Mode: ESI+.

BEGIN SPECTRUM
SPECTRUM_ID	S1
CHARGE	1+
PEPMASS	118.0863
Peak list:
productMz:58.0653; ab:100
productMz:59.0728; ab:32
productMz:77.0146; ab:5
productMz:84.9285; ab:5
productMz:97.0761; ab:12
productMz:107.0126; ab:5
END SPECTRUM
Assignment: Composition C5H12NO2+; not identified further. Likely class: Carboxylic acids and derivatives. Estimated probability 1.00. It comes off at 597 s.
Assigned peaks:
  m/z 58.0653 C3H8N+ (loss of C2H4O2)

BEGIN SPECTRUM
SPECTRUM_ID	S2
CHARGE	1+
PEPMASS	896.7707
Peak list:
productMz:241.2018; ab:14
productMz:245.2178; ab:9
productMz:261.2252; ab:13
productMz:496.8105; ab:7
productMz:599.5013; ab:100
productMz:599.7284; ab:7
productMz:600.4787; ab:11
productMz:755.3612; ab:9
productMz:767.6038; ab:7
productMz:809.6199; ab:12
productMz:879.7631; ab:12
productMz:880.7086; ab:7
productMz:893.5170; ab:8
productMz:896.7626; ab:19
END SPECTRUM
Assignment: Level 3: TG 54:6 | C57H98O6 | [M+NH4]+. It comes off at 593 s.
Assigned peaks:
  m/z 599.5013 C39H67O4+
  m/z 896.7626 C57H102NO6+ precursor

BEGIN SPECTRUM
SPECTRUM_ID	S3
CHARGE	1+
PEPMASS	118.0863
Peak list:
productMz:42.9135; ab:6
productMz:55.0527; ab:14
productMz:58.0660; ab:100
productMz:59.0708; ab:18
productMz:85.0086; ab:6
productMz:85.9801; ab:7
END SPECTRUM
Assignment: Composition C5H12NO2+; not identified further. Estimated probability 1.00. It comes off at 644 s.
Assigned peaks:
  m/z 55.0527 C4H7+ (loss of CH5NO2)
  m/z 58.0660 C3H8N+ (loss of C2H4O2)

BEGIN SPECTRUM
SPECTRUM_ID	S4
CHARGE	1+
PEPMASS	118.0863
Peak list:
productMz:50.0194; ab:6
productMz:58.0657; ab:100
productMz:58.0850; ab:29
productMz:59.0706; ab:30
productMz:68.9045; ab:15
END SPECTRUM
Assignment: Composition C5H12NO2+; not identified further. Estimated probability 1.00. It comes off at 429 s.
Assigned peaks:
  m/z 58.0657 C3H8N+ (loss of C2H4O2)

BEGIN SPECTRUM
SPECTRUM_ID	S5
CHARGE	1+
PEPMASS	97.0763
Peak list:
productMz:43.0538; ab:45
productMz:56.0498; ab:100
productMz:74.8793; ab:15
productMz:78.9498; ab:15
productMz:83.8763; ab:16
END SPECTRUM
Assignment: Composition C5H9N2+; not identified further. Estimated probability 0.96. It comes off at 499 s.
Assigned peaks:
  m/z 43.0538 C3H7+ (loss of C2H2N2)
  m/z 56.0498 C3H6N+ (loss of C2H3N)

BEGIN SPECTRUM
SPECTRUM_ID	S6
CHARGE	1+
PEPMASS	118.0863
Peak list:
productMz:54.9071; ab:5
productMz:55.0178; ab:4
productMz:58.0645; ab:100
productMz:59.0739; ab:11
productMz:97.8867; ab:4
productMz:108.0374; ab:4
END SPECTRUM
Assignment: Composition C5H12NO2+; not identified further. Estimated probability 0.99. It comes off at 621 s.
Assigned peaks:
  m/z 55.0178 C3H3O+ (loss of C2H9NO)
  m/z 58.0645 C3H8N+ (loss of C2H4O2)

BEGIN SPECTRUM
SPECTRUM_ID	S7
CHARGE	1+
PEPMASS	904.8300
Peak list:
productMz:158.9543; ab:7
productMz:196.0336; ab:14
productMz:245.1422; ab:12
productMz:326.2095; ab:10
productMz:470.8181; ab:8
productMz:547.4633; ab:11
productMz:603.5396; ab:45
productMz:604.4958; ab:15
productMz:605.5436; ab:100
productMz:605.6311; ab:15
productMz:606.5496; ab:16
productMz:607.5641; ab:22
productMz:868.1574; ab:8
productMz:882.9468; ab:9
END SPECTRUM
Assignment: Composition C57H110NO6+; not identified further. Likely class: Glycerolipids. Estimated probability 1.00. It comes off at 689 s.
Assigned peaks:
  m/z 326.2095 C21H28NO2+
  m/z 605.5436 C39H73O4+
  m/z 607.5641 C39H75O4+

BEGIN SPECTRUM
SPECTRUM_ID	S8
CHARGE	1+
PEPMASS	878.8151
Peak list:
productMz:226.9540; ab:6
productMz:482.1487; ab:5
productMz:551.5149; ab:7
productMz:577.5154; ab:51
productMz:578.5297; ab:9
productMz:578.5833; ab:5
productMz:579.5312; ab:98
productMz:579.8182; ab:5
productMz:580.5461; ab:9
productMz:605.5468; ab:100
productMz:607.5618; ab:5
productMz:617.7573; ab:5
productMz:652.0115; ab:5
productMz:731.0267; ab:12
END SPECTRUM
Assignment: [M+NH4]+ of TG 52:1, C55H104O6 (rule-based lipid annotation). It comes off at 688 s.
Assigned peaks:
  m/z 577.5154 C37H69O4+
  m/z 578.5833 C38H76NO2+
  m/z 579.5312 C37H71O4+
  m/z 605.5468 C39H73O4+
  m/z 607.5618 C39H75O4+

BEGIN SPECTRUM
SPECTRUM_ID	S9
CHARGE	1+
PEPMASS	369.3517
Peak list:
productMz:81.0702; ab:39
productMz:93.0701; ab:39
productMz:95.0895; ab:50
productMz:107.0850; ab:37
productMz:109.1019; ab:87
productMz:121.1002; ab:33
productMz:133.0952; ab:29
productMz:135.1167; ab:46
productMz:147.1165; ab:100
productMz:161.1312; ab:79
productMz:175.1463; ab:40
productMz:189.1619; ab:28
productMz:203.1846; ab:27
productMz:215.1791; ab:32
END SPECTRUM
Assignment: Composition C27H45+; not identified further. Likely class: Steroids and steroid derivatives. Estimated probability 1.00. It comes off at 714 s.
Assigned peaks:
  m/z 81.0702 C6H9+
  m/z 93.0701 C7H9+
  m/z 107.0850 C8H11+
  m/z 109.1019 C8H13+
  m/z 121.1002 C9H13+
  m/z 135.1167 C10H15+
  m/z 147.1165 C11H15+
  m/z 161.1312 C12H17+
  m/z 175.1463 C13H19+
  m/z 189.1619 C14H21+
  m/z 215.1791 C16H23+

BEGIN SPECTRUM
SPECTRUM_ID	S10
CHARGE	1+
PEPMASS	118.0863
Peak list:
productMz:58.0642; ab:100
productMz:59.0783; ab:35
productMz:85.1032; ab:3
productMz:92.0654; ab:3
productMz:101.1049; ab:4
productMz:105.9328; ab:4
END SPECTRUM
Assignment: Composition C5H12NO2+; not identified further. Estimated probability 0.97. It comes off at 798 s.
Assigned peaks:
  m/z 58.0642 C3H8N+ (loss of C2H4O2)

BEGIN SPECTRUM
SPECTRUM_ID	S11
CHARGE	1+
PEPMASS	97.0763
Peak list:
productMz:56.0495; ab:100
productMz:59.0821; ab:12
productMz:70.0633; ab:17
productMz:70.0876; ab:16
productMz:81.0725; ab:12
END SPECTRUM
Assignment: Composition C5H9N2+; not identified further. Estimated probability 0.96. It comes off at 523 s.
Assigned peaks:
  m/z 56.0495 C3H6N+ (loss of C2H3N)

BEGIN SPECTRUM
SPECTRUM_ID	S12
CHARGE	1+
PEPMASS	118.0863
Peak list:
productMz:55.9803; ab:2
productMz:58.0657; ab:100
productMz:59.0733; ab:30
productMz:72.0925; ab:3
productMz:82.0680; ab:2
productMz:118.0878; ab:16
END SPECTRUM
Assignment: Composition C5H12NO2+; not identified further. Estimated probability 1.00. It comes off at 814 s.
Assigned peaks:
  m/z 58.0657 C3H8N+ (loss of C2H4O2)

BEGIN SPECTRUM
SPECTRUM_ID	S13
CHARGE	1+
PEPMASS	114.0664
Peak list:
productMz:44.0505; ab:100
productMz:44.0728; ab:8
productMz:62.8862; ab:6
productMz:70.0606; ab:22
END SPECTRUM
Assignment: Composition C4H8N3O+; not identified further. Estimated probability 0.99. It comes off at 621 s.
Assigned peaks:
  m/z 44.0505 C2H6N+ (loss of C2H2N2O)

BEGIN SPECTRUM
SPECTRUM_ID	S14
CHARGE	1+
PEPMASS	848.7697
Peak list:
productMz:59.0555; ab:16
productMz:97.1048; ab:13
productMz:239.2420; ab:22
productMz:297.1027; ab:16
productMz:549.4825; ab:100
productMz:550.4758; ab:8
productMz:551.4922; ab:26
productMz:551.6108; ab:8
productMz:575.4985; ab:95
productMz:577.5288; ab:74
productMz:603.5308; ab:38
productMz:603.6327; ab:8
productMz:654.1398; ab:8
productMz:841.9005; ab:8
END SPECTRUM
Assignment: Composition C53H102NO6+; not identified further. Likely class: Glycerolipids. Estimated probability 0.99. It comes off at 635 s.
Assigned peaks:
  m/z 549.4825 C35H65O4+
  m/z 551.6108 C38H79O+
  m/z 575.4985 C37H67O4+
  m/z 603.5308 C39H71O4+

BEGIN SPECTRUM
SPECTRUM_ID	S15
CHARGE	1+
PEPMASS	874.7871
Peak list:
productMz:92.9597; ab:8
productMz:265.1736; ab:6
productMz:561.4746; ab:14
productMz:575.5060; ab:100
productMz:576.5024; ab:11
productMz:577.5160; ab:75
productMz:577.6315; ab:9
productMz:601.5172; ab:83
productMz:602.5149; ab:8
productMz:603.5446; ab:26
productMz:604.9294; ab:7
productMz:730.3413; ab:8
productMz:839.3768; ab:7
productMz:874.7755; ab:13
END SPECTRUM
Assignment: Composition C55H104NO6+; not identified further. Likely class: Glycerolipids. Estimated probability 1.00. It comes off at 636 s.
Assigned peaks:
  m/z 575.5060 C37H67O4+
  m/z 577.5160 C37H69O4+
  m/z 601.5172 C39H69O4+
  m/z 602.5149 C38H68NO4+
  m/z 874.7755 C55H104NO6+ precursor

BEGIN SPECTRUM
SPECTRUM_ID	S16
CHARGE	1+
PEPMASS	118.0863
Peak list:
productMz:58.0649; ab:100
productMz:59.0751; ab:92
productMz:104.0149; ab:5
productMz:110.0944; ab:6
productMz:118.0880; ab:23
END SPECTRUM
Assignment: Composition C5H12NO2+; not identified further. Likely class: Carboxylic acids and derivatives. Estimated probability 0.99. It comes off at 462 s.
Assigned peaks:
  m/z 58.0649 C3H8N+ (loss of C2H4O2)

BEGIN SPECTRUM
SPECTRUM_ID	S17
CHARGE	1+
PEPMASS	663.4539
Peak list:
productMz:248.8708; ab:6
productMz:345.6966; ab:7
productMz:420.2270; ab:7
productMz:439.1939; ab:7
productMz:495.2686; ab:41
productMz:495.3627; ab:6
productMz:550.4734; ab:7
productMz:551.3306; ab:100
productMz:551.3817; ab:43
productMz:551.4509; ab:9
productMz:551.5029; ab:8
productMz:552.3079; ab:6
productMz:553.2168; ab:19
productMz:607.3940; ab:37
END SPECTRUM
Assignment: Likely formula C42H63O4P ([M+H]+, ion C42H64O4P+). Likely class: Organic phosphoric acids and derivatives. Estimated probability 0.94. It comes off at 433 s.
Structure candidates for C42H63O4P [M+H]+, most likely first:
  Tris(2,4-di-tert-butylphenyl)phosphate, CC(C)(C)c1ccc(OP(=O)(Oc2ccc(C(C)(C)C)cc2C(C)(C)C)Oc2ccc(C(C)(C)C)cc2C(C)(C)C)c(C(C)(C)C)c1 (22%)
  tris(2,5-ditert-butylphenyl) phosphate, CC(C)(C)c1ccc(C(C)(C)C)c(OP(=O)(Oc2cc(C(C)(C)C)ccc2C(C)(C)C)Oc2cc(C(C)(C)C)ccc2C(C)(C)C)c1 (4%)
  not listed (74%)
Assigned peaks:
  m/z 495.3627 C36H47O+
  m/z 551.3306 C34H48O4P+

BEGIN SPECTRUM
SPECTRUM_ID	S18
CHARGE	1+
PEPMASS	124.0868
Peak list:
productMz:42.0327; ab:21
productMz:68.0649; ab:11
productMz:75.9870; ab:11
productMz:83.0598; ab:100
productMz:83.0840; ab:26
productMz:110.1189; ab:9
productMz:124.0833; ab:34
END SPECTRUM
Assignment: Composition C6H10N3+; not identified further. Estimated probability 1.00. It comes off at 621 s.
Assigned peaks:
  m/z 42.0327 C2H4N+ (loss of C4H6N2)
  m/z 83.0598 C4H7N2+ (loss of C2H3N)

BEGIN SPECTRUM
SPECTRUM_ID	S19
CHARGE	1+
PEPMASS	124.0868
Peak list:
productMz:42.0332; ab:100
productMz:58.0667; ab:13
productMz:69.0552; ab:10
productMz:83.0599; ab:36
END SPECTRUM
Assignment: Composition C6H10N3+; not identified further. Likely class: Organonitrogen compounds. Estimated probability 1.00. It comes off at 471 s.
Assigned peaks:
  m/z 42.0332 C2H4N+ (loss of C4H6N2)
  m/z 83.0599 C4H7N2+ (loss of C2H3N)

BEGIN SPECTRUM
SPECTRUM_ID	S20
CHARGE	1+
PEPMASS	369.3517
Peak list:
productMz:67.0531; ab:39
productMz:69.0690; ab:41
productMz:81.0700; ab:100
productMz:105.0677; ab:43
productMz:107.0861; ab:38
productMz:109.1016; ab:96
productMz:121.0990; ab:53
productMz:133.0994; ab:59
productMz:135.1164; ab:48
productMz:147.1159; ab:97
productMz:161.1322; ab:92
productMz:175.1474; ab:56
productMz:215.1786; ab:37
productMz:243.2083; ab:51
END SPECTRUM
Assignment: Composition C27H45+; not identified further. Likely class: Steroids and steroid derivatives. Estimated probability 1.00. It comes off at 738 s.
Assigned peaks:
  m/z 67.0531 C5H7+
  m/z 69.0690 C5H9+
  m/z 81.0700 C6H9+
  m/z 107.0861 C8H11+
  m/z 109.1016 C8H13+
  m/z 133.0994 C10H13+
  m/z 135.1164 C10H15+
  m/z 147.1159 C11H15+
  m/z 161.1322 C12H17+
  m/z 175.1474 C13H19+
  m/z 215.1786 C16H23+
  m/z 243.2083 C18H27+

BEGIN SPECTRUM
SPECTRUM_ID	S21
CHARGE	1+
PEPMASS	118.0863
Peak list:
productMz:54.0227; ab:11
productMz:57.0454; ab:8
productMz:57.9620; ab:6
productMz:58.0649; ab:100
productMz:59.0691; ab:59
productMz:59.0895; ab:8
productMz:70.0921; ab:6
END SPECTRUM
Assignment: Composition C5H12NO2+; not identified further. Estimated probability 1.00. It comes off at 439 s.
Assigned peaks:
  m/z 58.0649 C3H8N+ (loss of C2H4O2)

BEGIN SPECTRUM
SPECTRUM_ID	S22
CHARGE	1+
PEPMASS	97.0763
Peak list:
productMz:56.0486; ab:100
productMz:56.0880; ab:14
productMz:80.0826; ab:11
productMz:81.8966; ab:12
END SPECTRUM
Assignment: Composition C5H9N2+; not identified further. Estimated probability 0.93. It comes off at 515 s.
Assigned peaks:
  m/z 56.0486 C3H6N+ (loss of C2H3N)

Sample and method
Preparation in this study: Urine frozen at -80 C; analysed by Q-TOF LC-MS/MS in positive mode; pooled group samples injected at two volumes.
Study design: Urine metabolomics of patients with minimal change disease and focal segmental glomerulosclerosis compared with healthy controls, to understand glomerular disease pathophysiology. These runs are pooled urine samples per group acquired for MS/MS in positive mode.
This injection: method: Q-TOF LC-MS/MS positive mode; run type: pooled QC
Project: Metabolomics Workbench ST000329 - GNPS - Minimal change disease and focal segmental sclerosis in urine
MassIVE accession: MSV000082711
